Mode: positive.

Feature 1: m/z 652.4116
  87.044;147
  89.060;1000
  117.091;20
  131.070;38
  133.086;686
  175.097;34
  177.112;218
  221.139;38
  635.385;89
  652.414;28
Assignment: C28H58O15, [M+NH4]+: HO-PEG14-OH or an isomer (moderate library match). OCCOCCOCCOCCOCCOCCOCCOCCOCCOCCOCCOCCOCCOCCO. Eluted at 2.6 min.
Peak assignments: 87.044 = C4H7O2+; 89.060 = C4H9O2+; 117.091 = C6H13O2+; 131.070 = C6H11O3+; 133.086 = C6H13O3+; 175.097 = C8H15O4+; 177.112 = C8H17O4+; 221.139 = C10H21O5+; 652.414 = C28H62NO15+ precursor

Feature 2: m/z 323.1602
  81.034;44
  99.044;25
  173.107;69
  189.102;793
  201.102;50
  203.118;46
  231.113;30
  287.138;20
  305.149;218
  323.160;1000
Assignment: Ion C16H23N2O5+, likely [M+H]+ of C16H22N2O5; structure open. Eluted at 2.6 min.
Peak assignments: 81.034 = C5H5O+; 173.107 = C11H13N2+; 189.102 = C11H13N2O+; 201.102 = C12H13N2O+; 203.118 = C12H15N2O+; 305.149 = C16H21N2O4+ (H2O lost); 323.160 = C16H23N2O5+ precursor
Structure candidates for C16H22N2O5 [M+H]+, most likely first: Cc1cc2nc(C)c(=O)n(CC(O)C(O)C(O)CO)c2cc1C (in silico): 22%; CC1CCn2c(=O)n(CC(O)C(O)C(O)CO)c3cccc1c32: 4%; something else: 74%

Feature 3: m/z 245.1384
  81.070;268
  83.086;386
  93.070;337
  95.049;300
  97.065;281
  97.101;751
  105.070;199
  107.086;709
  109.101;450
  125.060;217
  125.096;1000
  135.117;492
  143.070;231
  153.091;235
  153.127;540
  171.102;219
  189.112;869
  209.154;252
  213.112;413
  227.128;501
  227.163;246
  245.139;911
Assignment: Ion formula C12H21O5+; adduct and structure open. Eluted at 2.7 min.
Peak assignments: 81.070 = C6H9+; 83.086 = C6H11+; 93.070 = C7H9+; 95.049 = C6H7O+; 97.065 = C6H9O+; 97.101 = C7H13+; 105.070 = C8H9+; 107.086 = C8H11+; 109.101 = C8H13+; 125.060 = C7H9O2+; 125.096 = C8H13O+; 135.117 = C10H15+; 143.070 = C7H11O3+; 153.091 = C9H13O2+ (C3H8O3 lost); 153.127 = C10H17O+ (C2H4O4 lost); 171.102 = C9H15O3+ (C3H6O2 lost); 189.112 = C9H17O4+ (C3H4O lost); 213.112 = C11H17O4+ (CH4O lost); 227.128 = C12H19O4+ (H2O lost); 245.139 = C12H21O5+ precursor

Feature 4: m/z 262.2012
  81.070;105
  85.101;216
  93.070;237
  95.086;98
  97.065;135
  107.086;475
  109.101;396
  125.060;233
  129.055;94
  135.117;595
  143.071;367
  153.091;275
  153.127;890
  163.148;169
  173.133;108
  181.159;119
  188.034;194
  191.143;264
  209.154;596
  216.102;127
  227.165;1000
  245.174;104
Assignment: Ion C13H28NO4+, likely [M+NH4]+ of C13H24O4; structure open. Eluted at 2.7 min.
Peak assignments: 81.070 = C6H9+; 85.101 = C6H13+; 93.070 = C7H9+; 95.086 = C7H11+; 97.065 = C6H9O+; 107.086 = C8H11+; 109.101 = C8H13+; 125.060 = C7H9O2+; 129.055 = C6H9O3+; 135.117 = C10H15+; 143.071 = C7H11O3+; 153.127 = C10H17O+; 163.148 = C12H19+ (CH9NO4 lost); 173.133 = C13H17+ (H11NO4 lost); 181.159 = C12H21O+ (CH7NO3 lost); 191.143 = C13H19O+ (H9NO3 lost); 209.154 = C13H21O2+ (2 H2O + NH3 lost); 227.165 = C13H23O3+ (H2O + NH3 lost); 245.174 = C13H25O4+ (NH3 lost)

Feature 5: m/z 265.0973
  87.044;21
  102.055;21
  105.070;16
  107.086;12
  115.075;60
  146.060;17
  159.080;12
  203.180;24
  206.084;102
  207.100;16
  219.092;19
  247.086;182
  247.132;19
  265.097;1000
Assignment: Ion C16H13N2O2+, likely [M+H]+ of C16H12N2O2; structure open. Likely class: Quinolines and derivatives. Eluted at 2.7 min.
Peak assignments: 87.044 = C4H7O2+; 105.070 = C8H9+; 146.060 = C9H8NO+; 206.084 = C14H10N2+•; 219.092 = C15H11N2+ (CH2O2 lost); 247.086 = C16H11N2O+ (H2O lost); 265.097 = C16H13N2O2+ precursor
Structure candidates for C16H12N2O2 [M+H]+, most likely first: Perlolyrine, OCc1ccc(-c2nccc3c2[nH]c2ccccc23)o1: 30%; [2-(9H-pyrido[3,4-b]indol-1-yl)furan-3-yl]methanol, OCc1ccoc1-c1nccc2c1[nH]c1ccccc12: 3%; something else: 67%

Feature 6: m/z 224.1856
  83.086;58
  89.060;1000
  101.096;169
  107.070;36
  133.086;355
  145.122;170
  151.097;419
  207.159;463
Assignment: Best structure, with high confidence: Triethylene glycol monobutyl ether, CCCCOCCOCCOCCO (C10H22O4, [M+NH4]+). Eluted at 2.7 min.
Peak assignments: 83.086 = C6H11+; 89.060 = C4H9O2+; 101.096 = C6H13O+; 145.122 = C8H17O2+ (C2H9NO2 lost); 151.097 = C6H15O4+ (C4H11N lost); 207.159 = C10H23O4+ (NH3 lost)
Structure candidates for C10H22O4 [M+NH4]+, most likely first: Triethylene glycol monobutyl ether, CCCCOCCOCCOCCO: 96%; something else: 4%

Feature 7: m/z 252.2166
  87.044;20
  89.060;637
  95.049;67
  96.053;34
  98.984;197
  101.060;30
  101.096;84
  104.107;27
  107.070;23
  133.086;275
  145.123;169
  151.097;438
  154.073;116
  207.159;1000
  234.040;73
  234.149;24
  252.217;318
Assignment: Ion C12H30NO4+, likely [M+NH4]+ of C12H26O4; structure open. Likely class: Organooxygen compounds. Eluted at 2.7 min.
Peak assignments: 89.060 = C4H9O2+; 95.049 = C6H7O+; 101.096 = C6H13O+; 133.086 = C6H13O3+; 151.097 = C6H15O4+; 207.159 = C10H23O4+ (C2H7N lost); 252.217 = C12H30NO4+ precursor

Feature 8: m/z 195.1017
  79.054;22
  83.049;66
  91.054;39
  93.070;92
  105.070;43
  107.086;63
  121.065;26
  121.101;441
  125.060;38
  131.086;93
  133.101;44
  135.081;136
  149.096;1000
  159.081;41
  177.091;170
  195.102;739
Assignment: Ion C11H15O3+, likely [M+H]+ of C11H14O3; structure open. Eluted at 2.8 min.
Peak assignments: 83.049 = C5H7O+; 93.070 = C7H9+; 105.070 = C8H9+ (C3H6O3 lost); 107.086 = C8H11+ (C3H4O3 lost); 121.101 = C9H13+ (C2H2O3 lost); 131.086 = C10H11+ (CH2O2 + H2O lost); 133.101 = C10H13+ (CH2O3 lost); 135.081 = C9H11O+ (C2H4O2 lost); 149.096 = C10H13O+ (CH2O2 lost); 159.081 = C11H11O+ (2 H2O lost); 177.091 = C11H13O2+ (H2O lost); 195.102 = C11H15O3+ precursor
Structure candidates for C11H14O3 [M+H]+, most likely first: Dehydrololiolide, (R)-, CC1(C)CC(=O)CC2(C)OC(=O)C=C12: 27%; something else: 73%

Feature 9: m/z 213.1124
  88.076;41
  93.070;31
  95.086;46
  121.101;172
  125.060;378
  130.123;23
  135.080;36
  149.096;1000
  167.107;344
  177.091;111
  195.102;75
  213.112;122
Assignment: Ion C11H17O4+, likely [M+H]+ of C11H16O4; structure open. Eluted at 2.8 min.
Peak assignments: 95.086 = C7H11+; 121.101 = C9H13+ (C2H4O4 lost); 125.060 = C7H9O2+ (C4H8O2 lost); 149.096 = C10H13O+ (CH2O2 + H2O lost); 167.107 = C10H15O2+ (CH2O2 lost); 177.091 = C11H13O2+ (2 H2O lost); 195.102 = C11H15O3+ (H2O lost); 213.112 = C11H17O4+ precursor
Structure candidates for C11H16O4 [M+H]+, most likely first: Dehydro-piliformic-acid, C=CCCCC=C(C(=O)O)C(C)C(=O)O: 15%; Methylenolactocin, C=C1C(=O)OC(CCCCC)C1C(=O)O: 4%; something else: 81%

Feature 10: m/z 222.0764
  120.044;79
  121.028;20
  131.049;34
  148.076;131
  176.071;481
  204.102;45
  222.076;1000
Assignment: Ion C11H12NO4+, likely [M+H]+ of C11H11NO4; structure open. Eluted at 2.9 min.
Peak assignments: 120.044 = C7H6NO+; 121.028 = C7H5O2+; 131.049 = C9H7O+ (C2H5NO3 lost); 148.076 = C9H10NO+ (C2H2O3 lost); 176.071 = C10H10NO2+ (CH2O2 lost); 222.076 = C11H12NO4+ precursor
Structure candidates for C11H11NO4 [M+H]+, most likely first: 1-(4-hydroxyphenyl)-5-oxopyrrolidine-2-carboxylic acid, O=C(O)C1CCC(=O)N1c1ccc(O)cc1: 16%; O=C(O)C1CCC(=O)N1c1ccccc1O (in silico): 7%; something else: 77%

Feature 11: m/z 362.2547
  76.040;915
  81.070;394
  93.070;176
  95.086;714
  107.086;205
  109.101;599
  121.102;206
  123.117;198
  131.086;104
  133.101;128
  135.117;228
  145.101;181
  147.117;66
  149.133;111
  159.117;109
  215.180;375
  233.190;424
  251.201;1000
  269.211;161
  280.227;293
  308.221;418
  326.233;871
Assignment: Ion C18H36NO6+, likely [M+H]+ of C18H35NO6; structure open. Eluted at 2.9 min.
Peak assignments: 76.040 = C2H6NO2+; 81.070 = C6H9+; 93.070 = C7H9+; 95.086 = C7H11+; 107.086 = C8H11+; 109.101 = C8H13+; 121.102 = C9H13+; 123.117 = C9H15+; 131.086 = C10H11+; 133.101 = C10H13+; 135.117 = C10H15+; 145.101 = C11H13+; 147.117 = C11H15+; 149.133 = C11H17+; 159.117 = C12H15+; 215.180 = C16H23+; 233.190 = C16H25O+; 251.201 = C16H27O2+; 269.211 = C16H29O3+ (C2H7NO3 lost); 280.227 = C17H30NO2+ (CH6O4 lost); 308.221 = C18H30NO3+ (3 H2O lost); 326.233 = C18H32NO4+ (2 H2O lost)
Structure candidates for C18H35NO6 [M+H]+, most likely first: O=C(O)CNC(=O)CCCCCCCC(O)C(O)CCCCCCO (in silico): 16%; something else: 84%

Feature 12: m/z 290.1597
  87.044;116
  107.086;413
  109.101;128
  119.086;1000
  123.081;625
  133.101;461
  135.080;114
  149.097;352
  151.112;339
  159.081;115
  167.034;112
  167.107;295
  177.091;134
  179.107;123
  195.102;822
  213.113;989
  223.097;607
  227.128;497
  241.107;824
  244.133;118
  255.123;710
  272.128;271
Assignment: Ion C13H24NO6+, likely [M+NH4]+ of C13H20O6; structure open. Eluted at 2.9 min.
Peak assignments: 87.044 = C4H7O2+; 107.086 = C8H11+; 109.101 = C8H13+; 119.086 = C9H11+; 123.081 = C8H11O+; 133.101 = C10H13+; 135.080 = C9H11O+; 149.097 = C10H13O+; 151.112 = C10H15O+; 159.081 = C11H11O+; 167.107 = C10H15O2+; 177.091 = C11H13O2+; 179.107 = C11H15O2+; 195.102 = C11H15O3+ (C2H9NO3 lost); 213.113 = C11H17O4+ (C2H7NO2 lost); 223.097 = C12H15O4+ (CH9NO2 lost); 227.128 = C12H19O4+ (CH5NO2 lost); 241.107 = C12H17O5+ (CH7NO lost); 255.123 = C13H19O5+ (H2O + NH3 lost)

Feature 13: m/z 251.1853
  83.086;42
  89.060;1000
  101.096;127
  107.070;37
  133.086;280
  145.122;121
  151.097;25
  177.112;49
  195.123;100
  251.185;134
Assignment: [M+H]+, C12H26O5, CCCCOCCOCCOCCOCCO, Tetraethyleneglycol monobutyl ether [level 2]. Eluted at 2.9 min.
Peak assignments: 83.086 = C6H11+; 89.060 = C4H9O2+; 101.096 = C6H13O+; 107.070 = C4H11O3+; 133.086 = C6H13O3+; 145.122 = C8H17O2+; 151.097 = C6H15O4+; 177.112 = C8H17O4+ (C4H10O lost); 195.123 = C8H19O5+ (C4H8 lost); 251.185 = C12H27O5+ precursor

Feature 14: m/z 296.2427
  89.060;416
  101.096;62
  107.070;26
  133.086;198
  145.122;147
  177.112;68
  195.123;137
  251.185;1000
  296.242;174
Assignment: Ion C14H34NO5+, likely [M+NH4]+ of C14H30O5; structure open. Eluted at 2.9 min.
Peak assignments: 89.060 = C4H9O2+; 101.096 = C6H13O+; 133.086 = C6H13O3+; 145.122 = C8H17O2+; 195.123 = C8H19O5+; 251.185 = C12H27O5+ (C2H7N lost); 296.242 = C14H34NO5+ precursor
Structure candidates for C14H30O5 [M+NH4]+, most likely first: 1-[2-[2-[2-(2-ethoxyethoxy)ethoxy]ethoxy]ethoxy]butane, CCCCOCCOCCOCCOCCOCC: 36%; something else: 64%

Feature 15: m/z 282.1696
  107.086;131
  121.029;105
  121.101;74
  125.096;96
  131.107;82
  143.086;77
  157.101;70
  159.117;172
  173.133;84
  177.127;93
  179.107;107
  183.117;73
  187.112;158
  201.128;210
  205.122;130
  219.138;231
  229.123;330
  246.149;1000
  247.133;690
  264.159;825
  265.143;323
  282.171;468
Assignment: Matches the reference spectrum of Cycloheximide. Formula C15H23NO4, ion [M+H]+, structure CC1CC(C)C(=O)C(C(O)CC2CC(=O)NC(=O)C2)C1. Eluted at 2.9 min.
Peak assignments: 107.086 = C8H11+; 121.029 = C7H5O2+; 121.101 = C9H13+; 125.096 = C8H13O+; 143.086 = C11H11+; 157.101 = C12H13+; 159.117 = C12H15+; 173.133 = C13H17+; 177.127 = C12H17O+; 183.117 = C14H15+ (CH9NO4 lost); 187.112 = C13H15O+ (C2H9NO3 lost); 201.128 = C14H17O+ (CH7NO3 lost); 205.122 = C13H17O2+ (C2H7NO2 lost); 219.138 = C14H19O2+ (CH5NO2 lost); 229.123 = C15H17O2+ (2 H2O + NH3 lost); 246.149 = C15H20NO2+ (2 H2O lost); 247.133 = C15H19O3+ (H2O + NH3 lost); 264.159 = C15H22NO3+ (H2O lost); 265.143 = C15H21O4+ (NH3 lost); 282.171 = C15H24NO4+ precursor

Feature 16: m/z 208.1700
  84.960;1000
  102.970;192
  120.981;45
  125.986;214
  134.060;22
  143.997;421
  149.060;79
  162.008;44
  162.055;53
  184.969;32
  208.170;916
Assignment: Not annotated. Eluted at 2.9 min.

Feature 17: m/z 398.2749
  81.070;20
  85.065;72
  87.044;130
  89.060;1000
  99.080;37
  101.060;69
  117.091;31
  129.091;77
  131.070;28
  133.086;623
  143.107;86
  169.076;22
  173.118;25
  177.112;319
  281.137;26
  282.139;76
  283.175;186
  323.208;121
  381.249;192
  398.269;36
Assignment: Ion C18H40NO8+, likely [M+NH4]+ of C18H36O8; structure open. Likely class: Organooxygen compounds. Eluted at 3.0 min.
Peak assignments: 85.065 = C5H9O+; 87.044 = C4H7O2+; 89.060 = C4H9O2+; 101.060 = C5H9O2+; 129.091 = C7H13O2+; 133.086 = C6H13O3+; 143.107 = C8H15O2+; 177.112 = C8H17O4+; 283.175 = C12H27O7+; 323.208 = C15H31O7+ (C3H9NO lost); 381.249 = C18H37O8+ (NH3 lost)

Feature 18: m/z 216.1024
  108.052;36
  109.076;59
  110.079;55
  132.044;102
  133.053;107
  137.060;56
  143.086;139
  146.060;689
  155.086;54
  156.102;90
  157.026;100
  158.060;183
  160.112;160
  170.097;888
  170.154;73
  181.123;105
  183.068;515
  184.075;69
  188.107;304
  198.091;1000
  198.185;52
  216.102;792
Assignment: Ion C13H14NO2+, likely [M+H]+ of C13H13NO2; structure open. Eluted at 3.0 min.
Peak assignments: 132.044 = C8H6NO+ (C5H8O lost); 133.053 = C8H7NO+•; 137.060 = C8H9O2+ (C5H5N lost); 143.086 = C11H11+ (C2H3NO2 lost); 146.060 = C9H8NO+ (C4H6O lost); 155.086 = C12H11+ (CH3NO2 lost); 158.060 = C10H8NO+ (C3H6O lost); 160.112 = C11H14N+ (C2O2 lost); 170.097 = C12H12N+ (CH2O2 lost); 183.068 = C12H9NO+•; 184.075 = C12H10NO+ (CH4O lost); 188.107 = C12H14NO+ (CO lost); 198.091 = C13H12NO+ (H2O lost); 216.102 = C13H14NO2+ precursor

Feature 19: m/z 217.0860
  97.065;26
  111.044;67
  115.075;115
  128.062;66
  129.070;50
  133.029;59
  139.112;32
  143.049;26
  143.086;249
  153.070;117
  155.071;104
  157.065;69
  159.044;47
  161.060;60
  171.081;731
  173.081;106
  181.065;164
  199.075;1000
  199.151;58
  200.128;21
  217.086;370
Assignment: Ion C13H13O3+, likely [M+H]+ of C13H12O3; structure open. Eluted at 3.0 min.
Peak assignments: 111.044 = C6H7O2+; 129.070 = C10H9+ (C3H4O3 lost); 133.029 = C8H5O2+ (C5H8O lost); 143.086 = C11H11+ (C2H2O3 lost); 153.070 = C12H9+ (CH2O2 + H2O lost); 157.065 = C11H9O+ (C2H4O2 lost); 159.044 = C10H7O2+ (C3H6O lost); 161.060 = C10H9O2+ (C3H4O lost); 171.081 = C12H11O+ (CH2O2 lost); 181.065 = C13H9O+ (2 H2O lost); 199.075 = C13H11O2+ (H2O lost); 217.086 = C13H13O3+ precursor

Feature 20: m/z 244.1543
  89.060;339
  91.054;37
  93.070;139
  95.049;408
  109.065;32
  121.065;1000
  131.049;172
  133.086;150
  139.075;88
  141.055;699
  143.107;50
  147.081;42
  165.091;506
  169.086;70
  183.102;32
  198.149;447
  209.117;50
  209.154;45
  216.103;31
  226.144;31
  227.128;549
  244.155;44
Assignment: Ion formula C12H22NO4+; adduct and structure open. Eluted at 3.0 min.
Peak assignments: 89.060 = C4H9O2+; 93.070 = C7H9+; 95.049 = C6H7O+; 121.065 = C8H9O+; 131.049 = C9H7O+; 133.086 = C6H13O3+; 139.075 = C8H11O2+; 141.055 = C7H9O3+; 143.107 = C8H15O2+; 147.081 = C10H11O+ (C2H11NO3 lost); 165.091 = C10H13O2+ (C2H9NO2 lost); 169.086 = C9H13O3+ (C3H9NO lost); 198.149 = C11H20NO2+ (CH2O2 lost); 209.117 = C12H17O3+ (H2O + NH3 lost); 227.128 = C12H19O4+ (NH3 lost); 244.155 = C12H22NO4+ precursor

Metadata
Organism or sample type: Amycolatopsis
Mass spectrometer: Q-Exactive
Preparation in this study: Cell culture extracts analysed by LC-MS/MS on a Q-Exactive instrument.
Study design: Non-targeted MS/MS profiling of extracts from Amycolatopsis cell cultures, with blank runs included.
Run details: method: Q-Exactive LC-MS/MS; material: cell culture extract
Dataset: Amycolatopsis Extracts
